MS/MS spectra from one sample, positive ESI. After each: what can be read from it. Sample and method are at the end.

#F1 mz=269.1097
(80.948,4)
(84.960,3)
(136.062,5)
(140.068,21) "C5H11NNaO2+"
(152.032,33) "C5H7NNaO3+"
(152.071,4) "C8H10NO2+"
(196.007,5)
(210.050,100)
(211.054,16)
(222.044,13)
(240.054,4)
(242.054,3)
(251.099,8) "C10H16N2NaO4+"
(269.111,43) "C10H18N2NaO5+ precursor"
ID: C10H18N2NaO5+; most likely C10H18N2O5 as [M+Na]+. No structure assigned. Class: Carboxylic acids and derivatives. tR 29 s.
Ranked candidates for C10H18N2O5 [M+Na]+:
gamma-glutamylvaline, CC(C)C(NC(=O)CCC(N)C(=O)O)C(=O)O, p=0.11
2-amino-5-[[(1S)-1-carboxybutyl]amino]-5-oxopentanoic acid, CCCC(NC(=O)CCC(N)C(=O)O)C(=O)O, p=0.04
none of these, p=0.85

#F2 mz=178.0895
(58.066,2)
(71.049,2)
(90.037,9) "C3H8NS+"
(108.048,8) "C3H10NOS+"
(114.091,100) "C6H12NO+"
(115.095,3)
(119.016,10) "C4H7O2S+"
(119.049,5)
ID: Tentative composition C7H16NO2S+. tR 33 s.

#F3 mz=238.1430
(51.965,6)
(53.994,6)
(57.070,11) "C4H9+"
(67.054,11) "C5H7+"
(71.049,7) "C4H7O+"
(89.060,43)
(119.049,32) "C8H7O+"
(124.839,7)
(133.086,8)
(151.920,7)
(154.086,10) "C8H12NO2+"
(182.081,100) "C9H12NO3+"
(220.133,13) "C13H18NO2+"
(238.143,58) "C13H20NO3+ precursor"
ID: Ion C13H20NO3+; neutral C13H19NO3, RDBE 5; structure open. tR 223 s.

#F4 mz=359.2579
(81.070,8) "C6H9+"
(95.085,16) "C7H11+"
(105.070,17) "C8H9+"
(107.085,14) "C8H11+"
(121.101,21) "C9H13+"
(133.101,9) "C10H13+"
(135.117,8) "C10H15+"
(145.101,14) "C11H13+"
(147.117,20) "C11H15+"
(149.132,7) "C11H17+"
(159.117,34) "C12H15+"
(161.132,27) "C12H17+"
(173.132,18) "C13H17+"
(206.929,18)
(213.164,8) "C16H21+"
(224.940,15)
(281.226,17)
(305.225,14)
(323.236,21) "C23H31O+"
(341.248,100) "C23H33O2+"
(342.250,15)
(359.260,25) "C23H35O3+ precursor"
ID: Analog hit: Muricholic acid | CC(CCC(=O)O)C1CCC2C3C(O)C(O)C4CC(O)CCC4(C)C3CCC12C | [M+H-2H2O]+ | delta -14.0157 | -CH2. Ion formula C23H35O3+. Treat the relationship as a lead only. tR 255 s.

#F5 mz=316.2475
(57.070,12) "C4H9+"
(71.086,6) "C5H11+"
(85.028,14) "C4H5O2+"
(88.039,3)
(98.096,16) "C6H12N+"
(102.092,3)
(116.107,9) "C6H14NO+"
(140.107,13) "C8H14NO+"
(144.102,27) "C7H14NO2+"
(149.060,11) "C9H9O2+"
(150.063,11)
(157.889,2)
(158.118,100) "C8H16NO2+"
(158.154,22) "C9H20NO+"
(159.122,5)
(172.910,2)
(204.123,43) "C9H18NO4+"
(232.928,4)
(270.242,35) "C16H32NO2+"
(277.274,3)
(299.160,3)
(316.248,41) "C17H34NO4+ precursor"
ID: Ion formula C17H34NO4+; adduct and structure open. Class: Carboxylic acids and derivatives. tR 279 s.
